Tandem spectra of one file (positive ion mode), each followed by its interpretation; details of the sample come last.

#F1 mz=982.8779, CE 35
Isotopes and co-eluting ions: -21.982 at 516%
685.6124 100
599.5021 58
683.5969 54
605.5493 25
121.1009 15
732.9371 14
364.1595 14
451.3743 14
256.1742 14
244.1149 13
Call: Ion C63H116NO6+, likely [M+NH4]+ of C63H112O6; structure open. Confidence 1.00. RT = 13.5 min.
Peak assignments: 121.1009: C9H13+; 599.5021: C39H67O4+; 605.5493: C39H73O4+; 683.5969: C45H79O4+; 685.6124: C45H81O4+

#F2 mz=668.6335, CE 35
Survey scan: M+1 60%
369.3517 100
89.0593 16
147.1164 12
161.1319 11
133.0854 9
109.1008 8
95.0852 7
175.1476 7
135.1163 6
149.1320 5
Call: CE 18:1, C45H78O2, [M+NH4]+; cholesteryl ester by its class-specific fragments. RT = 13.5 min.
Peak assignments: 95.0852: C7H11+; 109.1008: C8H13+; 135.1163: C10H15+; 147.1164: C11H15+; 149.1320: C11H17+; 161.1319: C12H17+; 175.1476: C13H19+; 369.3517: C27H45+

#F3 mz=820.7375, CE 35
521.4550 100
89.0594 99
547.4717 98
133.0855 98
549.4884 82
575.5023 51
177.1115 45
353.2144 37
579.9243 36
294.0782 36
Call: Ion C51H98NO6+, likely [M+NH4]+ of C51H94O6; structure open. Likely class: Glycerolipids. Confidence 0.94. RT = 13.5 min.
Peak assignments: 521.4550: C33H61O4+; 547.4717: C35H63O4+; 575.5023: C37H67O4+

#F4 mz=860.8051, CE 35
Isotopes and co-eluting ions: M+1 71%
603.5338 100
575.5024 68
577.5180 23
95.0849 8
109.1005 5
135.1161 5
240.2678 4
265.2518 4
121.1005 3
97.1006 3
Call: Ion C55H106NO5+, likely [M+NH4]+ of C55H102O5; structure open. Likely class: Glycerolipids. Confidence 0.96. RT = 13.5 min.
Peak assignments: 95.0849: C7H11+; 109.1005: C8H13+; 135.1161: C10H15+; 240.2678: C16H34N+; 575.5024: C37H67O4+; 577.5180: C37H69O4+; 603.5338: C39H71O4+

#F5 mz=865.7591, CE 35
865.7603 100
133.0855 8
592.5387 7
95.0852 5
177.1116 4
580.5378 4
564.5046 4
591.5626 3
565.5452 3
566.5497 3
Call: Best ion formula, uncertain: C55H102NaO5+. RT = 13.6 min.
Peak assignments: 95.0852: C7H11+; 865.7603: precursor

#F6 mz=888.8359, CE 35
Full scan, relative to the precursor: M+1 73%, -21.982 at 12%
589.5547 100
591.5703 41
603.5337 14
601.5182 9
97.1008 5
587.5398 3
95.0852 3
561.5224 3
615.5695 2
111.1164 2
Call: Best ion formula, uncertain: C57H110NO5+. RT = 13.7 min.
Peak assignments: 97.1008: C7H13+; 589.5547: C39H73O3+; 591.5703: C39H75O3+; 603.5337: C39H71O4+

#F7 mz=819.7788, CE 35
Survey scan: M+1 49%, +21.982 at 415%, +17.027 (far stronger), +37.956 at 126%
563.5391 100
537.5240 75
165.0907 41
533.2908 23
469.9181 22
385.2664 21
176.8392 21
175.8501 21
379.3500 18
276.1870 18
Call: Ion C53H103O5+, likely [M+H]+ of C53H102O5; structure open. Likely class: Glycerolipids. Confidence 1.00. RT = 13.7 min.
Peak assignments: 165.0907: C10H13O2+; 537.5240: C35H69O3+; 563.5391: C37H71O3+

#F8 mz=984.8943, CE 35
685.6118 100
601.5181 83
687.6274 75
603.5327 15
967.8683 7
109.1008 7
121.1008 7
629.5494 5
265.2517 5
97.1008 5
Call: Lipid: TG 60:4 (C63H114O6, [M+NH4]+). RT = 13.8 min.
Peak assignments: 97.1008: C7H13+; 109.1008: C8H13+; 121.1008: C9H13+; 265.2517: C18H33O+; 601.5181: C39H69O4+; 603.5327: C39H71O4+; 629.5494: C41H73O4+; 685.6118: C45H81O4+; 687.6274: C45H83O4+; 967.8683: C63H115O6+ (loss of NH3)

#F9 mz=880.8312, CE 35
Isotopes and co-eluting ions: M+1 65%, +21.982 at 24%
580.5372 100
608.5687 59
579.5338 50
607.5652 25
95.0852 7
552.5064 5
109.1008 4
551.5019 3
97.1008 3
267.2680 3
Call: Lipid: TG 52:0 (C55H106O6, [M+NH4]+). RT = 13.8 min.
Peak assignments: 95.0852: C7H11+; 109.1008: C8H13+; 579.5338: C37H71O4+; 607.5652: C39H75O4+

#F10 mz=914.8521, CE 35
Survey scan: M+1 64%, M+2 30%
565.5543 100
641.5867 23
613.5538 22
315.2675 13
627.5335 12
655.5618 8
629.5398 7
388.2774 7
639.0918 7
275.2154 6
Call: Best ion formula, uncertain: C59H112NO5+. RT = 13.9 min.
Peak assignments: 315.2675: C22H35O+; 565.5543: C37H73O3+; 613.5538: C41H73O3+; 641.5867: C43H77O3+

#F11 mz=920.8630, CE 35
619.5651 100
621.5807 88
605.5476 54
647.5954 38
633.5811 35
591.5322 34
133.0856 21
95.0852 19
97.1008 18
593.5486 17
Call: Ion C58H114NO6+, likely [M+NH4]+ of C58H110O6; structure open. Likely class: Glycerolipids. Confidence 0.98. RT = 14.0 min.
Peak assignments: 95.0852: C7H11+; 97.1008: C7H13+; 591.5322: C38H71O4+; 593.5486: C38H73O4+; 605.5476: C39H73O4+; 619.5651: C40H75O4+; 621.5807: C40H77O4+; 633.5811: C41H77O4+; 647.5954: C42H79O4+

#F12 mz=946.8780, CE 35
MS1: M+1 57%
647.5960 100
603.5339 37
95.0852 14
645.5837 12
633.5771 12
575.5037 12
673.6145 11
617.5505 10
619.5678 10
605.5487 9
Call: Level 3: TG 57:2 | C60H112O6 | [M+NH4]+. RT = 14.1 min.
Peak assignments: 95.0852: C7H11+; 575.5037: C37H67O4+; 603.5339: C39H71O4+; 605.5487: C39H73O4+; 617.5505: C40H73O4+; 633.5771: C41H77O4+; 647.5960: C42H79O4+

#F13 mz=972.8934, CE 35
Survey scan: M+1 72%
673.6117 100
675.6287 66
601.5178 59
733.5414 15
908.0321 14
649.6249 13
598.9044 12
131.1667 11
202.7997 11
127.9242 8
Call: Level 3: TG 59:3 | C62H114O6 | [M+NH4]+. RT = 14.1 min.
Peak assignments: 601.5178: C39H69O4+; 673.6117: C44H81O4+; 675.6287: C44H83O4+

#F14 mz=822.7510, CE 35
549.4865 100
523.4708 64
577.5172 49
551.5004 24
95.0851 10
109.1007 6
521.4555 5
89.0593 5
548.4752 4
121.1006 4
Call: Ion C51H100NO6+, likely [M+NH4]+ of C51H96O6; structure open. Confidence 0.97. RT = 14.1 min.
Peak assignments: 95.0851: C7H11+; 109.1007: C8H13+; 121.1006: C9H13+; 521.4555: C33H61O4+; 523.4708: C33H63O4+; 549.4865: C35H65O4+; 551.5004: C35H67O4+; 577.5172: C37H69O4+

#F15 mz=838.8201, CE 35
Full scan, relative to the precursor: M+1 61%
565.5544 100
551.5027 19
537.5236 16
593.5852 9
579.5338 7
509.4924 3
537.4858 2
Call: Best ion formula, uncertain: C53H108NO5+. RT = 14.2 min.
Peak assignments: 537.5236: C35H69O3+; 565.5544: C37H73O3+; 593.5852: C39H77O3+

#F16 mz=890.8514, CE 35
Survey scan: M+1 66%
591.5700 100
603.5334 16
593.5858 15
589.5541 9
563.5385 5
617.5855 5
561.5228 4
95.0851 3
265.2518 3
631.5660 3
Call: Best ion formula, uncertain: C57H112NO5+. RT = 14.2 min.
Peak assignments: 561.5228: C37H69O3+; 563.5385: C37H71O3+; 589.5541: C39H73O3+; 591.5700: C39H75O3+; 593.5858: C39H77O3+; 617.5855: C41H77O3+

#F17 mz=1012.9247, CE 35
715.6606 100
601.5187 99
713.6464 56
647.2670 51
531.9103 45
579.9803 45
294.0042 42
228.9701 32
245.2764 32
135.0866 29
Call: Lipid: TG 62:4 (C65H118O6, [M+NH4]+). Sum composition; the individual chains are not resolved. RT = 14.3 min.
Peak assignments: 601.5187: C39H69O4+

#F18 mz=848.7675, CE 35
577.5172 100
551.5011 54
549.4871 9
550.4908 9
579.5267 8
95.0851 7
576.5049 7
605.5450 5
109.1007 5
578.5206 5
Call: Best ion formula, uncertain: C53H102NO6+. RT = 14.3 min.
Peak assignments: 95.0851: C7H11+; 109.1007: C8H13+; 549.4871: C35H65O4+; 551.5011: C35H67O4+; 577.5172: C37H69O4+

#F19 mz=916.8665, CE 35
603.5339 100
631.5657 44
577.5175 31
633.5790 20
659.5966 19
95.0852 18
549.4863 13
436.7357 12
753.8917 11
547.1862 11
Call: Ion C59H114NO5+, likely [M+NH4]+ of C59H110O5; structure open. Likely class: Glycerolipids. Confidence 0.93. RT = 14.4 min.
Peak assignments: 95.0852: C7H11+; 549.4863: C35H65O4+; 577.5175: C37H69O4+; 603.5339: C39H71O4+; 631.5657: C41H75O4+; 633.5790: C41H77O4+; 659.5966: C43H79O4+

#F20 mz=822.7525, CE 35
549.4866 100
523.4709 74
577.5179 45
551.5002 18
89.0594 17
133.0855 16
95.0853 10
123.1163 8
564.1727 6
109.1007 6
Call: Ion C51H100NO6+, likely [M+NH4]+ of C51H96O6; structure open. Likely class: Glycerolipids. Confidence 0.98. RT = 14.5 min.
Peak assignments: 95.0853: C7H11+; 109.1007: C8H13+; 123.1163: C9H15+; 523.4709: C33H63O4+; 549.4866: C35H65O4+; 551.5002: C35H67O4+; 577.5179: C37H69O4+

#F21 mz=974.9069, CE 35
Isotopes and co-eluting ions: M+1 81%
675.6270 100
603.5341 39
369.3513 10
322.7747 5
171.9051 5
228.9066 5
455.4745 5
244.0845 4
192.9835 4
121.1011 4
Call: [M+NH4]+ of TG 59:2, C62H116O6 (rule-based lipid annotation). RT = 14.5 min.
Peak assignments: 369.3513: C27H45+; 603.5341: C39H71O4+; 675.6270: C44H83O4+

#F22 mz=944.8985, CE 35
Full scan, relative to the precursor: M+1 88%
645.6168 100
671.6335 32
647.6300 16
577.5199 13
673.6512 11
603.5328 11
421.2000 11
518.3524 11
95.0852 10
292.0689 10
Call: Ion C61H118NO5+, likely [M+NH4]+ of C61H114O5; structure open. Likely class: Glycerolipids. Confidence 0.92. RT = 14.5 min.
Peak assignments: 95.0852: C7H11+; 603.5328: C39H71O4+; 645.6168: C43H81O3+; 647.6300: C43H83O3+; 671.6335: C45H83O3+

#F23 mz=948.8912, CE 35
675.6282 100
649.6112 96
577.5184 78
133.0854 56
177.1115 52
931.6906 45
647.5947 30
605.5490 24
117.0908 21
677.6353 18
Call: Ion C60H118NO6+, likely [M+NH4]+ of C60H114O6; structure open. Likely class: Glycerolipids. Confidence 0.95. RT = 14.5 min.
Peak assignments: 117.0908: C6H13O2+; 577.5184: C37H69O4+; 605.5490: C39H73O4+; 647.5947: C42H79O4+; 649.6112: C42H81O4+; 675.6282: C44H83O4+

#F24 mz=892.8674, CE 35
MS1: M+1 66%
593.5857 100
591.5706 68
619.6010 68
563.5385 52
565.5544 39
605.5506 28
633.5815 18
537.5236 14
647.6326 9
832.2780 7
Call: Best ion formula, uncertain: C57H114NO5+. RT = 14.5 min.
Peak assignments: 537.5236: C35H69O3+; 563.5385: C37H71O3+; 565.5544: C37H73O3+; 591.5706: C39H75O3+; 593.5857: C39H77O3+; 619.6010: C41H79O3+; 647.6326: C43H83O3+

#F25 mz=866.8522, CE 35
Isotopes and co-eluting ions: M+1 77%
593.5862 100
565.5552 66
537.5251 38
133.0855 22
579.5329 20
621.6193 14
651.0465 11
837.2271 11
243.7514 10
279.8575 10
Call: Ion C55H112NO5+, likely [M+NH4]+ of C55H108O5; structure open. Likely class: Glycerolipids. Confidence 1.00. RT = 14.6 min.
Peak assignments: 565.5552: C37H73O3+; 593.5862: C39H77O3+

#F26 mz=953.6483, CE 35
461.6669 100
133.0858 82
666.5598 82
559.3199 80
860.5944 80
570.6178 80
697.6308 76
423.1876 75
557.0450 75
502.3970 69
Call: Unknown. RT = 14.7 min

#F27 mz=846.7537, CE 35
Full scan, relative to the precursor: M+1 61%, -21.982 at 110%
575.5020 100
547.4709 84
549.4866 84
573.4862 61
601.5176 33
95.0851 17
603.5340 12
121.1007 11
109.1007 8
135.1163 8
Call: Ion C53H100NO6+, likely [M+NH4]+ of C53H96O6; structure open. Confidence 0.99. RT = 14.7 min.
Peak assignments: 95.0851: C7H11+; 109.1007: C8H13+; 121.1007: C9H13+; 135.1163: C10H15+; 547.4709: C35H63O4+; 549.4866: C35H65O4+; 573.4862: C37H65O4+; 575.5020: C37H67O4+; 601.5176: C39H69O4+; 603.5340: C39H71O4+

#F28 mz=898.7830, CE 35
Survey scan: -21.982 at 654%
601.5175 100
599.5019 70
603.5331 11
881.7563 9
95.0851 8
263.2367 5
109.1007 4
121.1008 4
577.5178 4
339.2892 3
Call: Composition C55H105NNaO6+; not identified further. Another ion of the same compound would help confirm this. Confidence 0.98. RT = 14.9 min.
Peak assignments: 95.0851: C7H11+; 109.1007: C8H13+; 263.2367: C18H31O+; 601.5175: C39H69O4+; 603.5331: C39H71O4+; 881.7563: C55H102NaO6+ (loss of NH3)

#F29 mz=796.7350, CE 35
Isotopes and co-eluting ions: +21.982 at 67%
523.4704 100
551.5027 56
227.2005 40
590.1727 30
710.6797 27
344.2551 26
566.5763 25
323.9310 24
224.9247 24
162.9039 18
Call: Composition C49H98NO6+; not identified further. Likely class: Glycerolipids. Confidence 0.96. RT = 14.9 min.
Peak assignments: 227.2005: C14H27O2+; 523.4704: C33H63O4+; 551.5027: C35H67O4+; 710.6797: C48H88NO2+ (loss of CH10O4)

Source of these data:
Mass spectrometer: Obitrap ID-X Tribrid
Sample metadata: run type: pooled QC; method: reversed-phase C18, positive ESI, lipidomics; material: Bone
Study: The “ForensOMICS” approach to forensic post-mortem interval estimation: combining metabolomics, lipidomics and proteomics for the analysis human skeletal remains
